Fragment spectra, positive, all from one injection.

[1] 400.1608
1. 301.1071:3000 C17H17O5+ (loss of CH9NO4)
2. 305.1023:3711 C16H17O6+ (loss of C2H9NO3)
3. 319.1177:5161 C17H19O6+ (loss of CH7NO3)
4. 337.1288:5166 C17H21O7+ (loss of CH5NO2)
5. 347.1124:5303 C18H19O7+ (loss of 2 H2O + NH3)
6. 347.1499:4766
7. 351.1065:3596 C17H19O8+ (loss of CH7NO)
8. 365.1234:10000 C18H21O8+ (loss of H2O + NH3)
9. 365.1614:3911
10. 383.1317:6938
Annotation: Ion C18H26NO9+, likely [M+NH4]+ of C18H22O9; structure open. RT 4.2 min.

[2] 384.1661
1. 303.1223:6214 C17H19O5+ (loss of CH7NO3)
2. 321.1342:3649 C17H21O6+ (loss of CH5NO2)
3. 331.1178:5863 C18H19O6+ (loss of 2 H2O + NH3)
4. 334.1307:3316
5. 349.1293:9478 C18H21O7+ (loss of H2O + NH3)
6. 352.1011:3306
7. 352.1410:4561
8. 366.1570:3701
9. 367.1395:10000 C18H23O8+ (loss of NH3)
10. 384.1664:5640 C18H26NO8+ (precursor)
Annotation: Composition C18H26NO8+; not identified further. RT 4.2 min.

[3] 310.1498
1. 101.0235:711 C4H5O3+
2. 119.0342:598 C4H7O4+
3. 139.0392:591 C7H7O3+
4. 143.0342:10000 C6H7O4+
5. 175.0605:1855 C7H11O5+
6. 183.0656:651 C9H11O4+
7. 215.0915:410 C10H15O5+ (loss of C2H9NO3)
8. 260.1287:515
9. 275.1122:1077 C12H19O7+ (loss of H2O + NH3)
10. 278.1389:403
Annotation: Ion C12H24NO8+, likely [M+NH4]+ of C12H20O8; structure open. Class: Carboxylic acids and derivatives. RT 4.2 min.

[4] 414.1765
1. 287.1277:3054 C17H19O4+
2. 301.1070:3088 C17H17O5+
3. 315.1227:3909 C18H19O5+ (loss of CH9NO4)
4. 319.1183:3762 C17H19O6+ (loss of C2H9NO3)
5. 333.1337:5439 C18H21O6+ (loss of CH7NO3)
6. 351.1448:3389 C18H23O7+ (loss of CH5NO2)
7. 361.1287:6113 C19H21O7+ (loss of 2 H2O + NH3)
8. 379.1398:10000 C19H23O8+ (loss of H2O + NH3)
9. 397.1524:5830
10. 414.1745:4561 C19H28NO9+ (precursor)
Annotation: Ion C19H28NO9+, likely [M+NH4]+ of C19H24O9; structure open. RT 4.2 min.

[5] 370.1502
1. 289.1077:6375 C16H17O5+ (loss of CH7NO3)
2. 307.1184:6066 C16H19O6+ (loss of CH5NO2)
3. 317.1389:6332
4. 335.1132:10000 C17H19O7+ (loss of H2O + NH3)
5. 335.1499:9013
6. 338.1244:6904 C16H20NO7+ (loss of CH4O)
7. 352.1405:5572 C17H22NO7+ (loss of H2O)
8. 353.1251:8973
9. 353.1622:5627
10. 370.1497:6685 C17H24NO8+ (precursor)
Annotation: Composition C17H24NO8+; not identified further. RT 4.2 min.

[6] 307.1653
1. 85.0274:1530
2. 87.0430:861
3. 121.0286:578 C7H5O2+
4. 165.0551:685 C9H9O3+
5. 169.0501:632 C8H9O4+
6. 193.0500:536 C10H9O4+
7. 229.1363:524
8. 275.1390:1816 C15H19N2O3+ (loss of CH4O)
9. 289.1548:5444 C16H21N2O3+ (loss of H2O)
10. 307.1659:10000 C16H23N2O4+ (precursor)
Annotation: Composition C16H23N2O4+; not identified further. RT 4.3 min.

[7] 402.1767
1. 261.1123:4388 C15H17O4+
2. 289.1074:4966 C16H17O5+
3. 303.1227:5281 C17H19O5+ (loss of CH9NO4)
4. 307.1173:5604 C16H19O6+ (loss of C2H9NO3)
5. 321.1335:6400 C17H21O6+ (loss of CH7NO3)
6. 335.1125:4644 C17H19O7+ (loss of CH9NO2)
7. 339.1450:4908 C17H23O7+ (loss of CH5NO2)
8. 349.1286:8261 C18H21O7+ (loss of 2 H2O + NH3)
9. 367.1013:3749
10. 367.1392:10000 C18H23O8+ (loss of H2O + NH3)
Annotation: Ion C18H28NO9+, likely [M+NH4]+ of C18H24O9; structure open. RT 4.3 min.

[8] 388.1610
1. 87.0443:10000 C4H7O2+
2. 89.0599:891 C4H9O2+
3. 95.0493:327
4. 113.0599:785 C6H9O2+
5. 131.0705:2798 C6H11O3+
6. 133.0862:382
7. 175.0971:604 C8H15O4+
8. 219.1229:1423 C10H19O5+
9. 307.1768:699
10. 353.1232:557 C17H21O8+ (loss of H2O + NH3)
Annotation: Best ion formula, uncertain: C17H26NO9+. RT 4.3 min.

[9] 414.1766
1. 273.1125:3369 C16H17O4+
2. 287.1278:3398 C17H19O4+
3. 301.1072:3425 C17H17O5+
4. 315.1226:3403 C18H19O5+ (loss of CH9NO4)
5. 319.1183:3723 C17H19O6+ (loss of C2H9NO3)
6. 333.1338:5200 C18H21O6+ (loss of CH7NO3)
7. 351.1451:4043 C18H23O7+ (loss of CH5NO2)
8. 361.1284:5693 C19H21O7+ (loss of 2 H2O + NH3)
9. 379.1396:10000 C19H23O8+ (loss of H2O + NH3)
10. 397.1515:5483
Annotation: Ion C19H28NO9+, likely [M+NH4]+ of C19H24O9; structure open. RT 4.3 min.

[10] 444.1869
1. 89.0599:3813 C4H9O2+
2. 117.0548:10000 C5H9O3+
3. 133.0862:3708 C6H13O3+
4. 303.1230:3235 C17H19O5+
5. 331.1183:3984 C18H19O6+
6. 345.1335:3796 C19H21O6+ (loss of CH9NO4)
7. 349.1287:3525 C18H21O7+ (loss of C2H9NO3)
8. 363.1457:3860
9. 391.1392:5195 C20H23O8+ (loss of 2 H2O + NH3)
10. 409.1547:6431
Annotation: Ion C20H30NO10+, likely [M+NH4]+ of C20H26O10; structure open. RT 4.3 min.

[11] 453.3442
1. 96.0809:1202 C6H10N+
2. 113.1075:721 C6H13N2+
3. 114.0915:3254 C6H12NO+
4. 209.1652:3875 C12H21N2O+
5. 226.1918:1081 C12H24N3O+
6. 227.1760:557 C12H23N2O2+
7. 228.1597:995 C12H22NO3+
8. 322.2492:3792 C18H32N3O2+
9. 435.3337:7178 C24H43N4O3+ (loss of H2O)
10. 453.3442:10000 C24H45N4O4+ (precursor)
Annotation: Composition C24H45N4O4+; not identified further. RT 4.4 min.

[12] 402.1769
1. 261.1124:4118 C15H17O4+
2. 289.1075:5930 C16H17O5+
3. 303.1230:4758 C17H19O5+ (loss of CH9NO4)
4. 307.1178:4383 C16H19O6+ (loss of C2H9NO3)
5. 321.1340:6578 C17H21O6+ (loss of CH7NO3)
6. 335.1129:5285 C17H19O7+ (loss of CH9NO2)
7. 339.1450:3926 C17H23O7+ (loss of CH5NO2)
8. 349.1289:7993 C18H21O7+ (loss of 2 H2O + NH3)
9. 367.1393:10000 C18H23O8+ (loss of H2O + NH3)
10. 385.1513:4377
Annotation: Ion C18H28NO9+, likely [M+NH4]+ of C18H24O9; structure open. RT 4.4 min.

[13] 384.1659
1. 303.1227:5459 C17H19O5+ (loss of CH7NO3)
2. 321.1340:4202 C17H21O6+ (loss of CH5NO2)
3. 331.1177:4983 C18H19O6+ (loss of 2 H2O + NH3)
4. 331.1549:3286
5. 334.1299:3730 C17H20NO6+ (loss of CH6O2)
6. 349.1291:10000 C18H21O7+ (loss of H2O + NH3)
7. 352.1407:4712 C17H22NO7+ (loss of CH4O)
8. 366.1566:4363
9. 367.1384:8892 C18H23O8+ (loss of NH3)
10. 384.1669:5791 C18H26NO8+ (precursor)
Annotation: Composition C18H26NO8+; not identified further. RT 4.4 min.

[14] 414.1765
1. 287.1282:3328 C17H19O4+
2. 301.1073:4421 C17H17O5+
3. 315.1227:4370 C18H19O5+ (loss of CH9NO4)
4. 319.1187:4749 C17H19O6+ (loss of C2H9NO3)
5. 333.1336:5396 C18H21O6+ (loss of CH7NO3)
6. 347.1131:3333 C18H19O7+ (loss of CH9NO2)
7. 351.1454:4053 C18H23O7+ (loss of CH5NO2)
8. 361.1285:5864 C19H21O7+ (loss of 2 H2O + NH3)
9. 379.1399:10000 C19H23O8+ (loss of H2O + NH3)
10. 397.1525:5938
Annotation: Ion C19H28NO9+, likely [M+NH4]+ of C19H24O9; structure open. RT 4.4 min.

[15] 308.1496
1. 202.0860:376 C12H12NO2+
2. 230.1179:2220 C14H16NO2+ (loss of C2H6O3)
3. 248.1277:409 C14H18NO3+ (loss of C2H4O2)
4. 258.1116:405
5. 261.0997:461
6. 262.1084:364 C14H16NO4+ (loss of C2H6O)
7. 262.1443:405 C15H20NO3+ (loss of CH2O2)
8. 276.1230:4275 C15H18NO4+ (loss of CH4O)
9. 290.1389:6426 C16H20NO4+ (loss of H2O)
10. 308.1492:10000 C16H22NO5+ (precursor)
Annotation: Ion C16H22NO5+, likely [M+H]+ of C16H21NO5; structure open. RT 4.4 min.

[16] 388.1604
1. 247.0969:4147 C14H15O4+
2. 275.0917:4940 C15H15O5+
3. 293.1024:6250 C15H17O6+ (loss of C2H9NO3)
4. 307.1177:6757 C16H19O6+ (loss of CH7NO3)
5. 321.0969:4360 C16H17O7+ (loss of CH9NO2)
6. 325.1284:6031 C16H21O7+ (loss of CH5NO2)
7. 335.1125:5619 C17H19O7+ (loss of 2 H2O + NH3)
8. 339.1078:4502 C16H19O8+ (loss of CH7NO)
9. 353.1237:10000 C17H21O8+ (loss of H2O + NH3)
10. 371.1324:5649
Annotation: Ion C17H26NO9+, likely [M+NH4]+ of C17H22O9; structure open. RT 4.5 min.

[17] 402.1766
1. 261.1128:4982 C15H17O4+
2. 289.1076:5191 C16H17O5+
3. 303.1227:4783 C17H19O5+ (loss of CH9NO4)
4. 307.1179:5568 C16H19O6+ (loss of C2H9NO3)
5. 321.1338:6353 C17H21O6+ (loss of CH7NO3)
6. 335.1128:5763 C17H19O7+ (loss of CH9NO2)
7. 339.1452:4275 C17H23O7+ (loss of CH5NO2)
8. 349.1290:8807 C18H21O7+ (loss of 2 H2O + NH3)
9. 367.1392:10000 C18H23O8+ (loss of H2O + NH3)
10. 385.1508:5257 C18H25O9+ (loss of NH3)
Annotation: Ion C18H28NO9+, likely [M+NH4]+ of C18H24O9; structure open. RT 4.5 min.

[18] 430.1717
1. 89.0599:2729 C4H9O2+
2. 127.0755:10000 C7H11O2+
3. 133.0861:2354 C6H13O3+
4. 157.0863:2842 C8H13O3+
5. 201.1125:1368 C10H17O4+
6. 335.1130:872 C17H19O7+ (loss of C2H9NO3)
7. 349.1293:802 C18H21O7+ (loss of CH7NO3)
8. 377.1208:953
9. 395.1318:1282
10. 395.2268:2996
Annotation: Ion C19H28NO10+, likely [M+NH4]+ of C19H24O10; structure open. RT 4.5 min.

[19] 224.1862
1. 99.0806:393
2. 117.0911:2664 C6H13O2+
3. 131.1068:10000 C7H15O2+ (loss of C3H11NO2)
4. 175.1330:407 C9H19O3+ (loss of CH7NO)
5. 189.1487:643 C10H21O3+ (loss of H2O + NH3)
6. 207.1594:3826 C10H23O4+ (loss of NH3)
Annotation: Ion C10H26NO4+, likely [M+NH4]+ of C10H22O4; structure open. RT 4.5 min.
Chance of each structure for C10H22O4 [M+NH4]+: COCC(C)OCC(C)OCC(C)O 8%; 3-[3-(3-methoxypropoxy)propoxy]propan-1-ol, COCCCOCCCOCCCO 7%; 1-[1-(2-methoxypropoxy)propan-2-yloxy]propan-2-ol, COC(C)COCC(C)OCC(C)O 7%; 1-[2-(2-methoxypropoxy)propoxy]propan-2-ol, COC(C)COC(C)COCC(C)O 3%; other 75%

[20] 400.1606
1. 259.0970:3665 C15H15O4+
2. 305.1021:3713 C16H17O6+ (loss of C2H9NO3)
3. 319.1181:5933 C17H19O6+ (loss of CH7NO3)
4. 319.1542:3425
5. 337.1284:5762 C17H21O7+ (loss of CH5NO2)
6. 347.1123:4583 C18H19O7+ (loss of 2 H2O + NH3)
7. 347.1495:5210
8. 365.1231:10000 C18H21O8+ (loss of H2O + NH3)
9. 365.1612:6206
10. 383.1306:6211
Annotation: Composition C18H26NO9+; not identified further. RT 4.5 min.

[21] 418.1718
1. 263.0916:4028
2. 305.1019:6716 C16H17O6+
3. 319.1179:4561 C17H19O6+ (loss of CH9NO4)
4. 323.1126:7440 C16H19O7+ (loss of C2H9NO3)
5. 337.1283:7018 C17H21O7+ (loss of CH7NO3)
6. 351.1082:5644 C17H19O8+ (loss of CH9NO2)
7. 355.1395:5194 C17H23O8+ (loss of CH5NO2)
8. 365.1216:6767
9. 369.1185:4034 C17H21O9+ (loss of CH7NO)
10. 383.1329:10000 C18H23O9+ (loss of H2O + NH3)
Annotation: Ion C18H28NO10+, likely [M+NH4]+ of C18H24O10; structure open. RT 4.5 min.

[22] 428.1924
1. 169.0500:4443 C8H9O4+
2. 287.1281:4905 C17H19O4+
3. 315.1230:4683 C18H19O5+
4. 329.1387:5015 C19H21O5+ (loss of CH9NO4)
5. 347.1124:5142 C18H19O7+ (loss of C2H11NO2)
6. 347.1497:6045 C19H23O6+ (loss of CH7NO3)
7. 375.1446:8984 C20H23O7+ (loss of 2 H2O + NH3)
8. 393.1168:6309
9. 393.1558:10000 C20H25O8+ (loss of H2O + NH3)
10. 411.1292:4287
Annotation: Composition C20H30NO9+; not identified further. RT 4.5 min.

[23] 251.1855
1. 99.0806:680 C6H11O+
2. 115.0755:342
3. 117.0912:10000 C6H13O2+
4. 135.1017:341
5. 138.0915:505
6. 147.0807:333
7. 175.1333:1344 C9H19O3+ (loss of C3H8O2)
8. 189.1276:618
9. 237.0399:491
10. 251.1837:1718 C12H27O5+ (precursor)
Annotation: Ion C12H27O5+, likely [M+H]+ of C12H26O5; structure open. RT 4.6 min.

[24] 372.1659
1. 231.1022:3338 C14H15O3+
2. 259.0965:3023 C15H15O4+
3. 277.1072:4258 C15H17O5+ (loss of C2H9NO3)
4. 291.1227:5185 C16H19O5+ (loss of CH7NO3)
5. 309.1335:5780 C16H21O6+ (loss of CH5NO2)
6. 319.1181:5035 C17H19O6+ (loss of 2 H2O + NH3)
7. 323.1132:4178 C16H19O7+ (loss of CH7NO)
8. 337.1284:10000 C17H21O7+ (loss of H2O + NH3)
9. 337.1654:3249
10. 355.1397:6498 C17H23O8+ (loss of NH3)
Annotation: Composition C17H26NO8+; not identified further. RT 4.6 min.

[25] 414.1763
1. 273.1123:3494 C16H17O4+
2. 301.1073:4561 C17H17O5+
3. 319.1180:5054 C17H19O6+ (loss of C2H9NO3)
4. 333.1334:5879 C18H21O6+ (loss of CH7NO3)
5. 347.1132:3970 C18H19O7+ (loss of CH9NO2)
6. 351.1451:4634 C18H23O7+ (loss of CH5NO2)
7. 361.1285:5630 C19H21O7+ (loss of 2 H2O + NH3)
8. 365.1253:3906
9. 379.1395:10000 C19H23O8+ (loss of H2O + NH3)
10. 397.1506:6489 C19H25O9+ (loss of NH3)
Annotation: Composition C19H28NO9+; not identified further. RT 4.6 min.

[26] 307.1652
1. 150.0916:2439 C9H12NO+
2. 174.0916:1322 C11H12NO+
3. 202.0867:1355 C12H12NO2+
4. 202.1104:2328 C12H14N2O+•
5. 219.1135:7681 C12H15N2O2+ (loss of C4H8O2)
6. 220.1210:1528 C12H16N2O2+•
7. 262.1438:1154 C15H20NO3+ (loss of CH3NO)
8. 275.1390:2419 C15H19N2O3+ (loss of CH4O)
9. 290.1383:1442 C16H20NO4+ (loss of NH3)
10. 307.1658:10000 C16H23N2O4+ (precursor)
Annotation: Composition C16H23N2O4+; not identified further. RT 4.6 min.

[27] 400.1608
1. 89.0599:4053 C4H9O2+
2. 117.0548:10000 C5H9O3+
3. 305.1020:2349 C16H17O6+ (loss of C2H9NO3)
4. 319.1182:2448 C17H19O6+ (loss of CH7NO3)
5. 337.1284:3291 C17H21O7+ (loss of CH5NO2)
6. 347.1123:2261 C18H19O7+ (loss of 2 H2O + NH3)
7. 347.1497:2937
8. 365.1232:4241 C18H21O8+ (loss of H2O + NH3)
9. 365.1611:3188
10. 383.1307:2998
Annotation: Ion C18H26NO9+, likely [M+NH4]+ of C18H22O9; structure open. RT 4.7 min.

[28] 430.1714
1. 87.0442:4758 C4H7O2+
2. 89.0598:3120 C4H9O2+
3. 99.0442:10000 C5H7O2+
4. 117.0547:1296 C5H9O3+
5. 131.0705:2617 C6H11O3+
6. 133.0861:2045 C6H13O3+
7. 161.0813:632 C7H13O4+
8. 175.0970:698 C8H15O4+
9. 395.1302:704
10. 413.2364:558
Annotation: Ion C19H28NO10+, likely [M+NH4]+ of C19H24O10; structure open. RT 4.7 min.

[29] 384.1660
1. 303.1229:5798 C17H19O5+ (loss of CH7NO3)
2. 321.1339:5900 C17H21O6+ (loss of CH5NO2)
3. 331.1176:4486 C18H19O6+ (loss of 2 H2O + NH3)
4. 331.1547:3275
5. 349.1291:10000 C18H21O7+ (loss of H2O + NH3)
6. 349.1663:3807
7. 352.1401:4240 C17H22NO7+ (loss of CH4O)
8. 366.1569:3164
9. 367.1398:8447 C18H23O8+ (loss of NH3)
10. 384.1674:5225 C18H26NO8+ (precursor)
Annotation: Composition C18H26NO8+; not identified further. RT 4.7 min.

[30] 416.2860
1. 81.0702:3284 C6H9+
2. 87.0443:2374 C4H7O2+
3. 89.0599:9253 C4H9O2+
4. 99.0806:5542 C6H11O+
5. 133.0861:10000 C6H13O3+
6. 143.1069:5640 C8H15O2+
7. 151.0968:1333 C6H15O4+
8. 187.1331:2115 C10H19O3+
9. 249.1701:1268
10. 399.2595:4067 C18H39O9+ (loss of NH3)
Annotation: Ion C18H42NO9+, likely [M+NH4]+ of C18H38O9; structure open. RT 4.7 min.

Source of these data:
Source given for the study: Coral reef
Study design: Exudates released by coral reef primary producers (two corals and three algal types) from Mo'orea were profiled by untargeted LC-MS/MS in incubation experiments. The design compares producer incubations with control seawater aquaria, in day and night incubations.
This injection: setting: coral reef, Mo'orea (mesocosm incubation); material: seawater exudate (dissolved organic matter)
Dataset: IIN - Coral Reef Metabolites Moorea
